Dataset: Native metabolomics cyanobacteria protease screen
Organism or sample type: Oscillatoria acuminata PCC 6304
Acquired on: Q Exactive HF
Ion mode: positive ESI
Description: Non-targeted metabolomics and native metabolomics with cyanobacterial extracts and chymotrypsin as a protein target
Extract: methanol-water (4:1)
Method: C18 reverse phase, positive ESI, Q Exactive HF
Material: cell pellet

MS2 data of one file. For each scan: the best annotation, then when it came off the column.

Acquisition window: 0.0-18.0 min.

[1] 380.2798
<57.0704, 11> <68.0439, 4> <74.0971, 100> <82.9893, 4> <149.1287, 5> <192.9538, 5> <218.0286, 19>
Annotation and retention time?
Assigned ions: 74.0971 C4H12N+, 57.0704 C4H9+. The ion is C22H38NO4+. Retention time: 9.2 min.
Candidates for C22H34O4 [M+NH4]+, with the chance of each: CC(C)(C)OC(=O)c1ccc(CCCCCCCCCCC(=O)O)cc1 (0.11) | not listed (0.89)

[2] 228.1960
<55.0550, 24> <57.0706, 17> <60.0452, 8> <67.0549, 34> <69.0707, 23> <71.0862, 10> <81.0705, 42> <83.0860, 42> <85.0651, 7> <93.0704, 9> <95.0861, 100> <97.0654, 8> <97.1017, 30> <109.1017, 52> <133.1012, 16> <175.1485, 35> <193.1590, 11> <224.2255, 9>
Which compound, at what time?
Fragments: 109.1017 C8H13+, 95.0861 C7H11+, 83.0860 C6H11+. The ion is C13H26NO2+. Retention time: 9.2 min.

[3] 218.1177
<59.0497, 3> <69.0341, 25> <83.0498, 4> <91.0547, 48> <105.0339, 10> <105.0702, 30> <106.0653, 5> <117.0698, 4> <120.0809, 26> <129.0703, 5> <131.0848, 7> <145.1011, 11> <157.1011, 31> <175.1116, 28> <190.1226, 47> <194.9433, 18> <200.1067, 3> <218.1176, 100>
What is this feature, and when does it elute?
Fragments: 190.1226 C12H16NO+, 157.1011 C12H13+, 105.0702 C8H9+, 91.0547 C7H7+. The ion is C13H16NO2+. Retention time: 7.4 min.

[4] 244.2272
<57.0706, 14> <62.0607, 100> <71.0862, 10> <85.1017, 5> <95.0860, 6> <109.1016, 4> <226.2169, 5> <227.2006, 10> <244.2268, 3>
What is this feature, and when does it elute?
Main product ions: 227.2006 C14H27O2+, 226.2169 C14H28NO+, 95.0860 C7H11+, 71.0862 C5H11+, 62.0607 C2H8NO+, 57.0706 C4H9+. Neutral formula C14H29NO2 ([M+H]+); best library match N-lauroylethanolamine, SMILES C(C)CCCCCCCCCC(=O)NCCO. Lipid shorthand: NAE 12:0. Chain, branch and double-bond positions are not determined. Retention time: 11.0 min.

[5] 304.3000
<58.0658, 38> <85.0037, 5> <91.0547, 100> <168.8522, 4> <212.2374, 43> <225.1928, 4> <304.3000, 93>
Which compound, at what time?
Peaks explained: 212.2374 C14H30N+, 91.0547 C7H7+. Benzododecinium, CCCCCCCCCCCC[N+](C)(C)Cc1ccccc1 or a close isomer (C21H38N, [M]+). Retention time: 10.6 min.
Candidates for C21H38N [M]+, with the chance of each: Benzododecinium, CCCCCCCCCCCC[N+](C)(C)Cc1ccccc1 (0.97) | not listed (0.03)

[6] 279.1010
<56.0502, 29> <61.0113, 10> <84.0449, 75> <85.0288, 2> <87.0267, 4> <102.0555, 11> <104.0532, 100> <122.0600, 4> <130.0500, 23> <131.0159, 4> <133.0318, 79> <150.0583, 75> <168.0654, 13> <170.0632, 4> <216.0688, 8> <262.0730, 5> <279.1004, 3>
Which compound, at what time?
Peaks explained: 150.0583 C5H12NO2S+, 133.0318 C5H9O2S+, 104.0532 C4H10NS+. gamma-Glutamylmethionine, C10H18N2O5S, [M+H]+, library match (level 2). SMILES CSCCC(N=C(O)CCC(N)C(=O)O)C(=O)O. Retention time: 1.4 min.

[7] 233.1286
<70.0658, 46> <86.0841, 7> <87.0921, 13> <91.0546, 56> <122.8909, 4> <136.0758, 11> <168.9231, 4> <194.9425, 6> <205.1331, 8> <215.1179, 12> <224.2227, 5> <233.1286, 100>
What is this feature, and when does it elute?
Fragments: 91.0546 C7H7+, 87.0921 C4H11N2+, 70.0658 C4H8N+. Likely formula C13H16N2O2 ([M+H]+, ion C13H17N2O2+). Retention time: 4.2 min.
Candidates for C13H16N2O2 [M+H]+, with the chance of each: N-(2-oxopiperidin-3-yl)-2-phenylacetamide, O=C(Cc1ccccc1)NC1CCCNC1=O (0.21) | not listed (0.79)

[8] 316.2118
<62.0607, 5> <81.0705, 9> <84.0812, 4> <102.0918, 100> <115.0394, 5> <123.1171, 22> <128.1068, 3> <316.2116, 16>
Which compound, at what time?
Peaks explained: 123.1171 C9H15+, 102.0918 C5H12NO+. Likely formula C16H29NO5 ([M+H]+, ion C16H30NO5+). Retention time: 2.6 min.
Candidates for C16H29NO5 [M+H]+, with the chance of each: COC(=O)CCC(=O)OCCN1C(C)(C)CC(O)CC1(C)C (0.11) | CC1(C)CC(OC(=O)CCCC(=O)O)CC(C)(C)N1CCO (in silico) (0.03) | COC(=O)CCC(=O)OC1CC(C)(C)N(CCO)C(C)(C)C1 (in silico) (0.03) | not listed (0.83)

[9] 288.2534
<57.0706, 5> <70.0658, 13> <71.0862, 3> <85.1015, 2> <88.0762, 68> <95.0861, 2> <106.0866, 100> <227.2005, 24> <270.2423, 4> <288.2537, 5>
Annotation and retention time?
Assigned ions: 227.2005 C14H27O2+, 106.0866 C4H12NO2+, 88.0762 C4H10NO+. Neutral formula C16H33NO3 ([M+H]+); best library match Lauryl diethanolamide, SMILES CCCCCCCCCCCC(=O)N(CCO)CCO. Chain, branch and double-bond positions are not determined. Retention time: 10.9 min.

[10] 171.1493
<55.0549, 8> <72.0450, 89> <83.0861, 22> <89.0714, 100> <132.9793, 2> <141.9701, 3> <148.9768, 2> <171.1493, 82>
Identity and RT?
Peaks explained: 89.0714 C3H9N2O+, 72.0450 C3H6NO+. Likely formula C9H18N2O ([M+H]+, ion C9H19N2O+). Retention time: 1.7 min.
Candidates for C9H18N2O [M+H]+, with the chance of each: 3-Cyclohexyl-1,1-dimethylurea, CN(C)C(=O)NC1CCCCC1 (0.28) | not listed (0.72)

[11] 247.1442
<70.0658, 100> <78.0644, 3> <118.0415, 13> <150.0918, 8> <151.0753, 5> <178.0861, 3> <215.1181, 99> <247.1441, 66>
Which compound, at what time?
Fragments: 215.1181 C13H15N2O+, 151.0753 C9H11O2+, 150.0918 C9H12NO+, 70.0658 C4H8N+. The ion is C14H19N2O2+. Retention time: 5.2 min.

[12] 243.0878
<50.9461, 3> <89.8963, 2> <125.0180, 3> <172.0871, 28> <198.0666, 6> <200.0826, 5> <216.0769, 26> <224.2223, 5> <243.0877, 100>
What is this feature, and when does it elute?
Fragments: 216.0769 C11H10N3O2+, 200.0826 C11H10N3O+, 198.0666 C11H8N3O+, 172.0871 C10H10N3+. lumichrome, Cc1cc2nc3[nH]c(=O)[nH]c(=O)c3nc2cc1C; C12H10N4O2, [M+H]+. No standard was run. Retention time: 6.1 min.
Candidates for C12H10N4O2 [M+H]+, with the chance of each: lumichrome, Cc1cc2nc3[nH]c(=O)[nH]c(=O)c3nc2cc1C (0.93) | not listed (0.07)

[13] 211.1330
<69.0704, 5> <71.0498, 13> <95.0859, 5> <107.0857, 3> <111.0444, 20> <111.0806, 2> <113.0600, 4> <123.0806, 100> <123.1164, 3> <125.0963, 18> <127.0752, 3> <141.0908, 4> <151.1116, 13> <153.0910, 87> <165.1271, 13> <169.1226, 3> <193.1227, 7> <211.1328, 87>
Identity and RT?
Peaks explained: 153.0910 C9H13O2+, 123.0806 C8H11O+, 111.0444 C6H7O2+. The ion is C12H19O3+. Retention time: 7.9 min.

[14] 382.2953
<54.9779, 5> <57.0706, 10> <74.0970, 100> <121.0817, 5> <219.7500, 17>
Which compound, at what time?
The ion is C22H40NO4+. Retention time: 9.6 min.

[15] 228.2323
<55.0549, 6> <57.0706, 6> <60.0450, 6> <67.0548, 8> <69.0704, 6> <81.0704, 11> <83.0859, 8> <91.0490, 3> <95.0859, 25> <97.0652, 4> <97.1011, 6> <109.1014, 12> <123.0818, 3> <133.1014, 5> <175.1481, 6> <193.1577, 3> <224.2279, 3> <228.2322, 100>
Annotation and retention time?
Main product ions: 109.1014 C8H13+, 95.0859 C7H11+, 83.0859 C6H11+, 81.0704 C6H9+, 67.0548 C5H7+, 55.0549 C4H7+. Likely formula C14H29NO ([M+H]+, ion C14H30NO+). Retention time: 9.5 min.

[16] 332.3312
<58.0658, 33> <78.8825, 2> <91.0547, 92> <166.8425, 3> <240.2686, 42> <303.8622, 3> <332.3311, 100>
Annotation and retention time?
Fragments: 240.2686 C16H34N+, 91.0547 C7H7+, 58.0658 C3H8N+. Benzyl-dimethyl-tetradecylammonium, CCCCCCCCCCCCCC[N+](C)(C)Cc1ccccc1 or a close isomer (C23H42N, [M]+). Retention time: 11.1 min.
Candidates for C23H42N [M]+, with the chance of each: Benzyl-dimethyl-tetradecylammonium, CCCCCCCCCCCCCC[N+](C)(C)Cc1ccccc1 (0.96) | not listed (0.04)

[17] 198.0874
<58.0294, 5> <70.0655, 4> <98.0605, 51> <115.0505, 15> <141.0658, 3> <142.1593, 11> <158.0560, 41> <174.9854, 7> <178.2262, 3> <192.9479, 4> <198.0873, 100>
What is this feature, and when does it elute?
Assigned ions: 158.0560 C5H8N3O3+, 98.0605 C5H8NO+. Likely formula C8H11N3O3 ([M+H]+, ion C8H12N3O3+). Retention time: 7.4 min.
Candidates for C8H11N3O3 [M+H]+, with the chance of each: 2,4-dimethoxy-6-prop-2-enoxy-1,3,5-triazine, C=CCOc1nc(OC)nc(OC)n1 (0.45) | 1,3-dimethyl-5-prop-1-enyl-1,3,5-triazinane-2,4,6-trione, CC=Cn1c(=O)n(C)c(=O)n(C)c1=O (0.03) | not listed (0.52)

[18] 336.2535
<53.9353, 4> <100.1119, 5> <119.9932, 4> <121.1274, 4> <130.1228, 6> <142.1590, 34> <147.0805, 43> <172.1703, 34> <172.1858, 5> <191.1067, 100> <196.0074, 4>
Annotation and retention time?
Fragments: 191.1067 C12H15O2+, 172.1703 C10H22NO+, 147.0805 C10H11O+, 142.1590 C9H20N+, 130.1228 C7H16NO+, 100.1119 C6H14N+. The ion is C20H34NO3+. Retention time: 8.5 min.

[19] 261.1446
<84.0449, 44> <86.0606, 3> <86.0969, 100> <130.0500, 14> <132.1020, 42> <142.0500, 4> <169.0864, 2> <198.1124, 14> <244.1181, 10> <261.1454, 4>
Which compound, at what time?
Fragments: 86.0969 C5H12N+, 84.0449 C4H6NO+. Putatively gamma-Glutamylleucine (C11H20N2O5, [M+H]+): CC(C)CC(NC(=O)CCC(N)C(=O)O)C(=O)O A positional isomer or stereoisomer could give the same spectrum. Retention time: 2.4 min.

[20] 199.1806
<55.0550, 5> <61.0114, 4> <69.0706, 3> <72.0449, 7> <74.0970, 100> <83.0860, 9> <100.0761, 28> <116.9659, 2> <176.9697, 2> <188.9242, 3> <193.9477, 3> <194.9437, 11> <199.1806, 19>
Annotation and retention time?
Fragments: 100.0761 C5H10NO+, 83.0860 C6H11+, 74.0970 C4H12N+, 72.0449 C3H6NO+, 55.0550 C4H7+. Likely formula C11H22N2O ([M+H]+, ion C11H23N2O+). Retention time: 1.3 min.
Candidates for C11H22N2O [M+H]+, with the chance of each: 3-cyclohexyl-1,1-diethylurea, CCN(CC)C(=O)NC1CCCCC1 (0.20) | not listed (0.80)

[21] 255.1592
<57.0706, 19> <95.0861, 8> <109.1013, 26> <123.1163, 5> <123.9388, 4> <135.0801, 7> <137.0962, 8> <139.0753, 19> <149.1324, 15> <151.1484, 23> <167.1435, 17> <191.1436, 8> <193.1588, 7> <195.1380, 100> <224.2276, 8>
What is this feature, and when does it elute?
Main product ions: 195.1380 C12H19O2+, 167.1435 C11H19O+, 151.1484 C11H19+, 139.0753 C8H11O2+, 109.1013 C8H13+, 57.0706 C4H9+. Likely formula C14H22O4 ([M+H]+, ion C14H23O4+). Retention time: 9.7 min.

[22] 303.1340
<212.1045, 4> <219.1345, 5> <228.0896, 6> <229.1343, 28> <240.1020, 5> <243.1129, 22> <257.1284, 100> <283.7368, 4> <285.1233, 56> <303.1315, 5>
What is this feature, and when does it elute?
Peaks explained: 285.1233 C16H17N2O3+, 257.1284 C15H17N2O2+, 229.1343 C14H17N2O+. Likely formula C16H18N2O4 ([M+H]+, ion C16H19N2O4+). Retention time: 6.8 min.
Candidates for C16H18N2O4 [M+H]+, with the chance of each: C=CC1=C(C)C(=CC2=C(C)C(CCC(=O)O)C(=O)N2)NC1=O (0.21) | C=CC1=C(C)C(=O)NC1=CC1=C(C)C(CCC(=O)O)C(=O)N1 (0.21) | not listed (0.58)

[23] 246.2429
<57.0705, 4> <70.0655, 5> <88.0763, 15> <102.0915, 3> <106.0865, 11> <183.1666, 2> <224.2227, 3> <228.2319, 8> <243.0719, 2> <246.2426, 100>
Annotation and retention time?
Assigned ions: 228.2319 C14H30NO+, 57.0705 C4H9+. The ion is C14H32NO2+. Retention time: 7.2 min.

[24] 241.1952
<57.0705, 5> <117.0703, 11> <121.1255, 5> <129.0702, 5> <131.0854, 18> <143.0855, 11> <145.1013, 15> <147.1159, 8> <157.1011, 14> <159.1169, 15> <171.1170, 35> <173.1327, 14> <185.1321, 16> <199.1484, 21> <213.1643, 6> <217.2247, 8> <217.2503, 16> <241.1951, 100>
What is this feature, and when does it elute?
Fragments: 199.1484 C15H19+, 171.1170 C13H15+. The ion is C18H25+. Retention time: 11.0 min.

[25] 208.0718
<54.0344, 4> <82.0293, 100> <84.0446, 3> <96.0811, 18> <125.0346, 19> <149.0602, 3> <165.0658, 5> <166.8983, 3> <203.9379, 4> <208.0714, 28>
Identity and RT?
Fragment formulas: 125.0346 C5H5N2O2+, 96.0811 C6H10N+, 82.0293 C4H4NO+. Likely formula C9H9N3O3 ([M+H]+, ion C9H10N3O3+). Retention time: 11.0 min.

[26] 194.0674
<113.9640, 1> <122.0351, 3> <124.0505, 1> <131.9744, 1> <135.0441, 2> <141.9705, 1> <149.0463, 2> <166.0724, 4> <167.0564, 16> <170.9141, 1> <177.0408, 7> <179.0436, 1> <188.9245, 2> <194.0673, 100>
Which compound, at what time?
Peaks explained: 177.0408 C7H5N4O2+, 167.0564 C6H7N4O2+. Likely formula C7H7N5O2 ([M+H]+, ion C7H8N5O2+). Likely class: Pteridines and derivatives. Retention time: 1.4 min.
Candidates for C7H7N5O2 [M+H]+, with the chance of each: 6-(hydroxymethyl)-2-imino-1H-pteridin-4-ol, N=c1nc(O)c2nc(CO)cnc2[nH]1 (0.43) | 2-amino-3-methyl-5H-pteridine-4,6-dione, Cn1c(N)nc2ncc(=O)[nH]c2c1=O (0.08) | 2-amino-7-methyl-3,5-dihydropteridine-4,6-dione, Cc1nc2[nH]c(=N)nc(O)c2[nH]c1=O (0.05) | 2-amino-3-methyl-8H-pteridine-4,7-dione, Cn1c(N)nc2[nH]c(=O)cnc2c1=O (0.03) | not listed (0.41)

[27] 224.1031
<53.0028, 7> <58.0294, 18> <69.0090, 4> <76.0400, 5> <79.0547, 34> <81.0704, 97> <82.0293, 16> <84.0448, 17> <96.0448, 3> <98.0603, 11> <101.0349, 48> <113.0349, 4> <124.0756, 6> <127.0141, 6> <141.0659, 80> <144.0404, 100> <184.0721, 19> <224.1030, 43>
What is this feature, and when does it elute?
Fragments: 144.0404 C4H6N3O3+, 141.0659 C6H9N2O2+, 81.0704 C6H9+. Likely formula C10H13N3O3 ([M+H]+, ion C10H14N3O3+). Retention time: 9.5 min.
